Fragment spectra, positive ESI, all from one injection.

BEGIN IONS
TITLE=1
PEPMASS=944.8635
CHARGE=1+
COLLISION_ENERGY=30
109.1010 24 C8H13+
111.1165 11 C8H15+
121.1010 11 C9H13+
123.1165 12 C9H15+
135.1165 15 C10H15+
265.2521 13 C18H33O+
293.2833 12 C20H37O+
617.5500 89 C40H73O4+
631.5654 97 C41H75O4+
645.5814 100 C42H77O4+
END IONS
[M+NH4]+ of TG 57:3, C60H110O6 (rule-based lipid annotation). tR 21.4 min.

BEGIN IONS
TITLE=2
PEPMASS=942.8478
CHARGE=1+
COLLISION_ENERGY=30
109.1012 32 C8H13+
121.1011 36 C9H13+
135.1167 28 C10H15+
163.1484 30 C12H19+
585.4874 37 C38H65O4+
613.5204 32
619.5583 38
629.5482 100 C41H73O4+
647.5987 88
657.5826 34
END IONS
C60H112NO6+; most likely C60H108O6 as [M+NH4]+. No structure assigned. (p = 0.97). tR 21.4 min.

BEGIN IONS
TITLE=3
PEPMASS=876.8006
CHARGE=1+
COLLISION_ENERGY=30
95.0856 36 C7H11+
97.1012 26 C7H13+
109.1012 34 C8H13+
135.1164 22 C10H15+
563.5067 60
575.5046 30
577.5139 56
589.5222 39
591.5339 100 C38H71O4+
603.5383 32
END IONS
Level 3: TG 52:2 | C55H102O6 | [M+NH4]+. tR 21.4 min.

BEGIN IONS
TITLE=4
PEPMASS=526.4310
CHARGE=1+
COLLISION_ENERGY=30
89.0594 100
92.0831 8
102.1274 11
133.0856 93
177.1131 33
229.7986 8
327.2016 33 C14H31O8+
END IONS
C27H60NO8+; most likely C27H56O8 as [M+NH4]+. No structure assigned. Class: Organooxygen compounds. (p = 0.97). tR 21.4 min.
Possible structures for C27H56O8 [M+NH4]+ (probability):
- CCCCCCCCCCCCCOCCOCCOCCOCCOCCOCCOCCO, p=19%
- CCCCCCCCCCCC(C)OCCOCCOCCOCCOCCOCCOCCO (in silico), p=10%
- none of these, p=71%

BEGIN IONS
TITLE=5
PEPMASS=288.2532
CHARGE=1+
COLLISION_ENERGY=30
88.0756 65 C4H10NO+
94.0440 14
106.0861 100 C4H12NO2+
227.2013 35
241.0497 13
288.2546 14 precursor
END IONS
[M+H]+ of C16H33NO3: Lauryl diethanolamide, CCCCCCCCCCCC(=O)N(CCO)CCO, or an isomer much like it. (p = 0.98). tR 21.4 min.
Possible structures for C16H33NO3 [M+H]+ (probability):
- Lauryl diethanolamide, CCCCCCCCCCCC(=O)N(CCO)CCO, p=16%
- none of these, p=84%

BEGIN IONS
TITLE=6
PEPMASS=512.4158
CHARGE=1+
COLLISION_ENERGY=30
83.1012 12
89.0594 82 C4H9O2+
133.0858 100 C6H13O3+
177.1125 28 C8H17O4+
214.7578 14
302.8932 13
327.2023 19
439.7448 11
END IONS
C26H58NO8+; most likely C26H54O8 as [M+NH4]+. No structure assigned. (p = 0.94). tR 21.4 min.
Possible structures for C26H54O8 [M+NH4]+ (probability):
- Dodecylheptaglycol, CCCCCCCCCCCCOCCOCCOCCOCCOCCOCCOCCO, p=30%
- CCCCCCCCCCC(C)OCCOCCOCCOCCOCCOCCOCCO (in silico), p=5%
- none of these, p=65%

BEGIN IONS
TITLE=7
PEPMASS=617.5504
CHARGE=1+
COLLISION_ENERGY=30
69.0697 19 C5H9+
81.0700 18 C6H9+
83.0856 17 C6H11+
93.0696 14 C7H9+
95.0853 22 C7H11+
97.1013 26 C7H13+
109.1010 29 C8H13+
111.1167 16 C8H15+
135.1169 25 C10H15+
617.5509 100 precursor
END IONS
Best ion formula, uncertain: C40H73O4+. (p = 0.68). tR 21.4 min.

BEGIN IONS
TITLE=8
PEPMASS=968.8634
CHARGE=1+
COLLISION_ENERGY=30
105.0700 24 C8H9+
109.1013 32 C8H13+
119.0853 23 C9H11+
131.0858 29 C10H11+
133.1013 23 C10H13+
201.1645 52
383.3514 27 C24H47O3+
397.3713 30
647.5978 52
649.6148 100 C45H79NO+•
END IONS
The ion is C62H114NO6+. Class: Glycerolipids. (p = 1.00). tR 21.4 min.

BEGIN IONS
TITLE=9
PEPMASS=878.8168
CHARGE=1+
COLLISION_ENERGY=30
95.0852 52 C7H11+
109.1011 37 C8H13+
565.5162 42 C36H69O4+
577.5165 90 C37H69O4+
579.5366 44
591.5343 100 C38H71O4+
592.5396 29
593.5490 87 C38H73O4+
605.5492 78 C39H73O4+
619.5667 24
END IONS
[M+NH4]+ of TG 52:1, C55H104O6 (rule-based lipid annotation). tR 21.5 min.

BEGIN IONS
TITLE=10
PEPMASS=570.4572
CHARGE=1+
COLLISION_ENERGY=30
72.9534 7
88.1122 7
89.0595 100 C4H9O2+
104.1141 7
133.0859 94 C6H13O3+
177.1125 29 C8H17O4+
371.2282 22
END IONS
C29H64NO9+; most likely C29H60O9 as [M+NH4]+. No structure assigned. Class: Organooxygen compounds. (p = 0.95). tR 21.5 min.
Possible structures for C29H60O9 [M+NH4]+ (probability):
- CCCCCCCCCCCC(C)OCCOCCOCCOCCOCCOCCOCCOCCO, p=26%
- CCCCCCCCCCCCCOCCOCCOCCOCCOCCOCCOCCOCCO, p=14%
- CCCCCCCCCCC(CC)OCCOCCOCCOCCOCCOCCOCCOCCO (in silico), p=4%
- CCCCCCC(CCCCCC)OCCOCCOCCOCCOCCOCCOCCOCCO (in silico), p=3%
- none of these, p=53%

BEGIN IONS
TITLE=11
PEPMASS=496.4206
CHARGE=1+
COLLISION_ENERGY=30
53.0324 15
88.1120 20
89.0597 95
133.0857 100
168.8644 18
177.1110 21
283.1750 39 C12H27O7+
297.7169 15
312.9749 16
END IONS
The ion is C26H58NO7+. (p = 0.92). tR 21.5 min.

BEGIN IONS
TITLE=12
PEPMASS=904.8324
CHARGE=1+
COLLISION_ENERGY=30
95.0853 34 C7H11+
97.1010 23 C7H13+
109.1010 23 C8H13+
135.1164 16 C10H15+
575.5042 24
591.5344 87 C38H71O4+
603.5344 57 C39H71O4+
605.5494 31 C39H73O4+
617.5477 15 C40H73O4+
619.5655 100 C40H75O4+
END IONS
Lipid: TG 54:2 (C57H106O6, [M+NH4]+). Only the total of carbons and double bonds is known. tR 21.5 min.

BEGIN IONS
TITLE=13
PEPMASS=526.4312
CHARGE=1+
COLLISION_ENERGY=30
61.0022 6
89.0596 69
133.0856 100
177.1127 29
177.9441 6
327.2017 23 C14H31O8+
432.2261 6
END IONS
C27H60NO8+; most likely C27H56O8 as [M+NH4]+. No structure assigned. Class: Organooxygen compounds. (p = 0.97). tR 21.5 min.
Possible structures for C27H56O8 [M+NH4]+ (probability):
- CCCCCCCCCCCCCOCCOCCOCCOCCOCCOCCOCCO, p=19%
- CCCCCCCCCCCC(C)OCCOCCOCCOCCOCCOCCOCCO (in silico), p=10%
- none of these, p=71%

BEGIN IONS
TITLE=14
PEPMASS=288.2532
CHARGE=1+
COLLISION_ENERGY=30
88.0756 48 C4H10NO+
106.0860 100 C4H12NO2+
212.1573 10
227.2007 19 C14H27O2+
288.2538 20 precursor
END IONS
[M+H]+ of C16H33NO3: Lauryl diethanolamide, CCCCCCCCCCCC(=O)N(CCO)CCO, or an isomer much like it. Class: Fatty Acyls. (p = 0.99). tR 21.5 min.
Possible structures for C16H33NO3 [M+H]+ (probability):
- Lauryl diethanolamide, CCCCCCCCCCCC(=O)N(CCO)CCO, p=16%
- none of these, p=84%

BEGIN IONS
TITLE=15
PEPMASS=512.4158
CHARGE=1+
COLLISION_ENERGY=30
57.0780 10
89.0595 100 C4H9O2+
106.9704 12
133.0857 93 C6H13O3+
166.9656 11
177.1122 21 C8H17O4+
214.0858 11
327.2022 14
END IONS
C26H58NO8+; most likely C26H54O8 as [M+NH4]+. No structure assigned. Class: Organooxygen compounds. (p = 0.95). tR 21.5 min.
Possible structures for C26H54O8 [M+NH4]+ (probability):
- Dodecylheptaglycol, CCCCCCCCCCCCOCCOCCOCCOCCOCCOCCOCCO, p=30%
- CCCCCCCCCCC(C)OCCOCCOCCOCCOCCOCCOCCO (in silico), p=5%
- none of these, p=65%

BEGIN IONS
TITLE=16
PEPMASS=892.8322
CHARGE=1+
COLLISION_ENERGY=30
95.0853 26 C7H11+
97.1010 15 C7H13+
109.1009 21 C8H13+
123.1166 11 C9H15+
563.5033 26 C36H67O4+
579.5338 34 C37H71O4+
591.5341 100 C38H71O4+
605.5496 22 C39H73O4+
607.5653 57 C39H75O4+
619.5659 48 C40H75O4+
END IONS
Lipid: TG 53:1 (C56H106O6, [M+NH4]+). tR 21.5 min.

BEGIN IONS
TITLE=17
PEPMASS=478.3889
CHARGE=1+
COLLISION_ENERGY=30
88.1119 100 C5H14N+
END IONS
The ion is C29H52NO4+. (p = 0.93). tR 21.5 min.

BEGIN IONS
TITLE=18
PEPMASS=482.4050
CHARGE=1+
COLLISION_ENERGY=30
74.0471 9
88.1116 9
89.0593 100
102.1278 14
106.9119 10
133.0855 100
177.1122 35
283.1748 52 C12H27O7+
END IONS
C25H56NO7+; most likely C25H52O7 as [M+NH4]+. No structure assigned. (p = 0.93). tR 21.5 min.
Possible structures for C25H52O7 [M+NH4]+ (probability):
- CCCCCCCCCCCCCOCCOCCOCCOCCOCCOCCO, p=28%
- CCCCCCCCCCCC(C)OCCOCCOCCOCCOCCOCCO (in silico), p=6%
- none of these, p=66%

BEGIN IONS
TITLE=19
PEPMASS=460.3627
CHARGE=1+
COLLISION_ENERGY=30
88.1123 46
102.1280 30
119.0854 59 C9H11+
120.8349 22
125.8719 22
159.0658 100 C7H11O4+
236.1134 24
383.3140 80 C23H43O4+
END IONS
The ion is C25H50NO6+. (p = 0.96). tR 21.5 min.

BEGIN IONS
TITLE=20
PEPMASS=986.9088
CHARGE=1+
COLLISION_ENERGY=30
109.1009 100 C8H13+
121.1013 63 C9H13+
628.5346 83
629.5464 84
662.6160 91
663.6189 89
672.5957 65
673.6108 80 C44H81O4+
686.6147 85
687.6233 72
END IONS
Lipid: TG 60:3 (C63H116O6, [M+NH4]+). tR 21.5 min.

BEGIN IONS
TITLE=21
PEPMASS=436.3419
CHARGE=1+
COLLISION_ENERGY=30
149.0232 100 C8H5O3+
167.0340 38 C8H7O4+
287.0551 19
396.6873 19
END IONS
The ion is C26H46NO4+. (p = 0.95). tR 21.5 min.
Possible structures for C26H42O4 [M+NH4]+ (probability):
- Dinonyl phthalate, CCCCCCCCCOC(=O)c1ccccc1C(=O)OCCCCCCCCC, p=17%
- 2-octadecoxycarbonylbenzoic acid, CCCCCCCCCCCCCCCCCCOC(=O)c1ccccc1C(=O)O, p=5%
- Octyl decyl phthalate, CCCCCCCCCCOC(=O)c1ccccc1C(=O)OCCCCCCCC, p=4%
- bis(2-ethylheptyl) benzene-1,2-dicarboxylate, CCCCCC(CC)COC(=O)c1ccccc1C(=O)OCC(CC)CCCCC, p=4%
- none of these, p=70%

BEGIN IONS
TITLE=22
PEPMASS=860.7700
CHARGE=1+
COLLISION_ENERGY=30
95.0856 25 C7H11+
97.1009 20 C7H13+
109.1012 17 C8H13+
121.1006 19 C9H13+
137.1330 12 C10H17+
575.5040 100
577.5546 25 C38H73O3+
578.5577 46
589.5233 28
590.5268 26 C38H70O4+•
END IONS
triacylglycerol; TG 51:3; C54H98O6; [M+NH4]+. Sum composition; the individual chains are not resolved. tR 21.6 min.

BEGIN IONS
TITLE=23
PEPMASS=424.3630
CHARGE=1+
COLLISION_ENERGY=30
88.1120 71
89.0595 68
133.0860 100
239.1483 48 C10H23O6+
372.2635 40
END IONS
The ion is C22H50NO6+. (p = 0.91). tR 21.6 min.

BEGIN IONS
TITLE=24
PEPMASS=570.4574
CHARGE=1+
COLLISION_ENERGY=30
89.0595 100 C4H9O2+
133.0856 96 C6H13O3+
177.1123 27 C8H17O4+
371.2277 18 C16H35O9+
390.9939 7
END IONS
C29H64NO9+; most likely C29H60O9 as [M+NH4]+. No structure assigned. (p = 0.96). tR 21.6 min.
Possible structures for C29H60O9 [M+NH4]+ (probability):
- CCCCCCCCCCCC(C)OCCOCCOCCOCCOCCOCCOCCOCCO, p=26%
- CCCCCCCCCCCCCOCCOCCOCCOCCOCCOCCOCCOCCO, p=14%
- CCCCCCCCCCC(CC)OCCOCCOCCOCCOCCOCCOCCOCCO (in silico), p=4%
- CCCCCCC(CCCCCC)OCCOCCOCCOCCOCCOCCOCCOCCO (in silico), p=3%
- none of these, p=53%

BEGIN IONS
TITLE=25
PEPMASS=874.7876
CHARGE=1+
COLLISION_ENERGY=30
95.0851 18 C7H11+
97.1009 12 C7H13+
109.1010 8 C8H13+
121.1013 13 C9H13+
135.1172 10 C10H15+
149.1324 7 C11H17+
575.5028 28 C37H67O4+
589.5179 100 C38H69O4+
592.5712 8
603.5352 10 C39H71O4+
END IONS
Best ion formula, uncertain: C55H104NO6+. tR 21.6 min.

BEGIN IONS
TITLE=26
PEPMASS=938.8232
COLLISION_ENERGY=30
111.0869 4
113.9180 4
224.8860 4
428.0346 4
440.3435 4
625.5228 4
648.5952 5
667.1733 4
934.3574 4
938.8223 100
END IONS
No annotation. tR 21.6 min.

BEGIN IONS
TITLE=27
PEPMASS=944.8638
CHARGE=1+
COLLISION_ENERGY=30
109.1012 11 C8H13+
121.1011 7 C9H13+
135.1168 6 C10H15+
261.2581 6
279.2679 9 C19H35O+
617.5494 5 C40H73O4+
631.5652 100 C41H75O4+
632.5697 10
645.5862 7
659.6028 8
END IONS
Level 3: TG 57:3 | C60H110O6 | [M+NH4]+. tR 21.6 min.

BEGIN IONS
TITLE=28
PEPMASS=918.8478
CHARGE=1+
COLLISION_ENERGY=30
97.1009 31 C7H13+
109.1010 29 C8H13+
121.1005 22 C9H13+
575.5053 23
603.5367 20
605.5495 100 C39H73O4+
617.5502 44 C40H73O4+
619.5652 78 C40H75O4+
631.5602 24
633.5811 77 C41H77O4+
END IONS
C58H112NO6+; most likely C58H108O6 as [M+NH4]+. No structure assigned. Class: Glycerolipids. (p = 0.99). tR 21.6 min.

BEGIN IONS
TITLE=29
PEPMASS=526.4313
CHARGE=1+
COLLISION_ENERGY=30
88.1118 6
89.0595 76
92.9290 6
133.0858 100
149.9413 6
177.1125 26
244.9921 7
327.2007 35 C14H31O8+
END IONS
C27H60NO8+; most likely C27H56O8 as [M+NH4]+. No structure assigned. Class: Organooxygen compounds. (p = 0.97). tR 21.6 min.
Possible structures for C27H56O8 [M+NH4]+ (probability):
- CCCCCCCCCCCCCOCCOCCOCCOCCOCCOCCOCCO, p=19%
- CCCCCCCCCCCC(C)OCCOCCOCCOCCOCCOCCOCCO (in silico), p=10%
- none of these, p=71%

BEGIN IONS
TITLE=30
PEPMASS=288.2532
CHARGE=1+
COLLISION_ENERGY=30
50.0347 8
51.0514 8
88.0757 52 C4H10NO+
100.0716 9
105.9632 9
106.0781 13 C8H10+•
106.0861 100 C4H12NO2+
227.2007 35 C14H27O2+
288.2541 21 precursor
END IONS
[M+H]+ of C16H33NO3: Lauryl diethanolamide, CCCCCCCCCCCC(=O)N(CCO)CCO, or an isomer much like it. (p = 0.97). tR 21.6 min.
Possible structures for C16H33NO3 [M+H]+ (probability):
- Lauryl diethanolamide, CCCCCCCCCCCC(=O)N(CCO)CCO, p=16%
- none of these, p=84%

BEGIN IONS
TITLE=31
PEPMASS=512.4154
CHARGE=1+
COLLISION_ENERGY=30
89.0596 93 C4H9O2+
133.0858 100 C6H13O3+
136.8199 12
177.1130 26
327.2019 31
END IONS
C26H58NO8+; most likely C26H54O8 as [M+NH4]+. No structure assigned. (p = 0.96). tR 21.6 min.
Possible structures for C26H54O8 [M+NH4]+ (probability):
- Dodecylheptaglycol, CCCCCCCCCCCCOCCOCCOCCOCCOCCOCCOCCO, p=30%
- CCCCCCCCCCC(C)OCCOCCOCCOCCOCCOCCOCCO (in silico), p=5%
- none of these, p=65%

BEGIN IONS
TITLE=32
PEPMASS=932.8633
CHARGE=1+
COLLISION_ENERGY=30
109.1008 18 C8H13+
111.1163 8 C8H15+
121.1008 11 C9H13+
123.1163 9 C9H15+
135.1165 11 C10H15+
575.5030 39 C37H67O4+
603.5339 32 C39H71O4+
619.5654 68 C40H75O4+
631.5654 17 C41H75O4+
647.5968 100 C42H79O4+
END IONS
[M+NH4]+ of TG 56:2, C59H110O6 (rule-based lipid annotation). tR 21.6 min.

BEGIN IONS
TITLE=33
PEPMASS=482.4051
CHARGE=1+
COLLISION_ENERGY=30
79.9275 9
88.1124 9
89.0594 100
97.9216 10
100.0208 10
102.1280 9
133.0856 95
177.1126 25
283.1740 34 C12H27O7+
END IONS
C25H56NO7+; most likely C25H52O7 as [M+NH4]+. No structure assigned. (p = 0.93). tR 21.6 min.
Possible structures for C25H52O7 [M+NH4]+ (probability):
- CCCCCCCCCCCCCOCCOCCOCCOCCOCCOCCO, p=28%
- CCCCCCCCCCCC(C)OCCOCCOCCOCCOCCOCCO (in silico), p=6%
- none of these, p=66%

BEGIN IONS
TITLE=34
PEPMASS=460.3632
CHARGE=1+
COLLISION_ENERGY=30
79.9505 18
88.1120 48
102.1277 27
103.9604 18
119.0857 48 C9H11+
135.0796 24 C9H11O+
159.0642 100 C7H11O4+
175.9688 17
194.8779 16
383.3164 83
END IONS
The ion is C25H50NO6+. (p = 0.96). tR 21.7 min.

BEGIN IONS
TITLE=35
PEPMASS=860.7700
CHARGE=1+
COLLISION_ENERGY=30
95.0853 15 C7H11+
97.1015 8 C7H13+
135.1168 9 C10H15+
151.1477 8 C11H19+
357.3574 8
561.4886 18
575.5042 100
576.5046 15
END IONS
[M+NH4]+ of TG 51:3, C54H98O6 (rule-based lipid annotation). tR 21.7 min.

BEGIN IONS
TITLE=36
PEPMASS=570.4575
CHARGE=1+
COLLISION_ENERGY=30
89.0595 84 C4H9O2+
133.0857 100 C6H13O3+
173.0889 7
177.1123 23 C8H17O4+
190.0895 6
221.1357 7
371.2283 16
547.5554 7
END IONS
C29H64NO9+; most likely C29H60O9 as [M+NH4]+. No structure assigned. (p = 0.95). tR 21.7 min.
Possible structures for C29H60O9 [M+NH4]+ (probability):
- CCCCCCCCCCCC(C)OCCOCCOCCOCCOCCOCCOCCOCCO, p=26%
- CCCCCCCCCCCCCOCCOCCOCCOCCOCCOCCOCCOCCO, p=14%
- CCCCCCCCCCC(CC)OCCOCCOCCOCCOCCOCCOCCOCCO (in silico), p=4%
- CCCCCCC(CCCCCC)OCCOCCOCCOCCOCCOCCOCCOCCO (in silico), p=3%
- none of these, p=53%

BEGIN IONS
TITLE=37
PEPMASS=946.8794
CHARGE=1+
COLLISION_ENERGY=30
109.1009 20 C8H13+
121.1009 14 C9H13+
135.1167 15 C10H15+
575.5032 16 C37H67O4+
589.5195 18 C38H69O4+
603.5346 70 C39H71O4+
617.5500 13 C40H73O4+
633.5815 93 C41H77O4+
647.5972 26 C42H79O4+
661.6129 100 C43H81O4+
END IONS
Level 3: TG 57:2 | C60H112O6 | [M+NH4]+. tR 21.7 min.

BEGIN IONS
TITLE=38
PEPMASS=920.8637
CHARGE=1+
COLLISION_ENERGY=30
97.1010 23 C7H13+
109.1010 28 C8H13+
563.5037 46 C36H67O4+
577.5203 21
591.5334 62 C38H71O4+
607.5645 53 C39H75O4+
619.5654 100 C40H75O4+
633.5796 24 C41H77O4+
635.5978 98 C41H79O4+
647.5972 52 C42H79O4+
END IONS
triacylglycerol; TG 55:1; C58H110O6; [M+NH4]+. tR 21.7 min.

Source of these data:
Source: Caenorhabditis elegans
Acquired on: Thermo Orbitrap ID-X Tribrid
Material: whole worms (day 1 adults)
Genotype: wild type
Medium: NGM plates with OP50, 51 mM NaCl
Method: positive mode lipidomics, C18
Time: day 1 adult
Sample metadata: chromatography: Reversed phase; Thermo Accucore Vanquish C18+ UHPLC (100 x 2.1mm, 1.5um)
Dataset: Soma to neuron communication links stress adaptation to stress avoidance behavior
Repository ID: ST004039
